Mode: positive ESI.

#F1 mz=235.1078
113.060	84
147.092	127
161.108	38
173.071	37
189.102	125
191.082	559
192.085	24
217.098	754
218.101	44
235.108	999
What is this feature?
Ion formula C12H15N2O3+; adduct and structure open. Confidence 1.00. RT 171 s.

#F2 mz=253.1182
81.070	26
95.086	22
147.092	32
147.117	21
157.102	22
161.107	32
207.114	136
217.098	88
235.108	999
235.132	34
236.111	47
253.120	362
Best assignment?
Likely formula C12H16N2O4 ([M+H]+, ion C12H17N2O4+). Confidence 0.95. RT 167 s.
Chance of each structure for C12H16N2O4 [M+H]+: 0.32 3-ethyl-2,5-pyrazinedipropanoic acid, CCc1nc(CCC(=O)O)cnc1CCC(=O)O; 0.13 Cc1nc(CCC(=O)O)c(C)nc1CCC(=O)O; 0.05 OCC1Cc2nc3c(nc2CO1)C(CO)OCC3; 0.50 not listed

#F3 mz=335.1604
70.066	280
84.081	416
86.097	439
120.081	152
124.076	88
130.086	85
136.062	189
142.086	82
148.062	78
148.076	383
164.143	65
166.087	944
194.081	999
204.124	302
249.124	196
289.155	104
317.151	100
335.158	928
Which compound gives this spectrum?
Not annotated. RT 172 s.

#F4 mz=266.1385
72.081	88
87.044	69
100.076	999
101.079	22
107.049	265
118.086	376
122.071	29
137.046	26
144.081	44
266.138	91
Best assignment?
Peaks explained: 118.086 C5H12NO2+, 107.049 C7H7O+, 100.076 C5H10NO+. Ion formula C14H20NO4+; adduct and structure open. Confidence 1.00. RT 167 s.

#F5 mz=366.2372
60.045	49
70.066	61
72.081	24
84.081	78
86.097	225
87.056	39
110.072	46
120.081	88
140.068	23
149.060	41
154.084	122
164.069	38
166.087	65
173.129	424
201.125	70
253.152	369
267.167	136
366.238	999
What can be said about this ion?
Likely formula C17H33N3O4 ([M+Na]+, ion C17H33N3NaO4+). Confidence 0.94. RT 173 s.

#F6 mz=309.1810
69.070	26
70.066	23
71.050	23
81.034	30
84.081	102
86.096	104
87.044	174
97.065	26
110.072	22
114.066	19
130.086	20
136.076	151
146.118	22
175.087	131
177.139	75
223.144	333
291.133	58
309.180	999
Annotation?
Fragments: 223.144 C12H19N2O2+, 87.044 C4H7O2+. Tentative composition C16H25N2O4+. Confidence 0.82. RT 170 s.

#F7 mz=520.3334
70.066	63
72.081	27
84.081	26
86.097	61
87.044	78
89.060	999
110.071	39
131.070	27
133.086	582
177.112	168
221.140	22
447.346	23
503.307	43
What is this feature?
Peaks explained: 177.112 C8H17O4+, 133.086 C6H13O3+, 89.060 C4H9O2+. Ion formula C22H50NO12+; adduct and structure open. Class: Organooxygen compounds. Confidence 0.98. RT 172 s.

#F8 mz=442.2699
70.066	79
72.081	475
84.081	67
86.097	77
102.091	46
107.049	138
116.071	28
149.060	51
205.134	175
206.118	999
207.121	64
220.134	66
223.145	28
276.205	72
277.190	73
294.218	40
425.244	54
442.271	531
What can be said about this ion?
Fragments: 206.118 C12H16NO2+, 72.081 C4H10N+. Likely formula C25H35N3O4 ([M+H]+, ion C25H36N3O4+). Class: Phenols. Confidence 0.96. RT 165 s.
Chance of each structure for C25H35N3O4 [M+H]+: 0.17 NCCCCN(CCCNC(=O)CCc1ccc(O)cc1)C(=O)CCc1ccc(O)cc1 (in silico); 0.03 O=C(CCc1ccc(O)cc1)NCCCCNCCCNC(=O)CCc1ccc(O)cc1 (in silico); 0.80 not listed
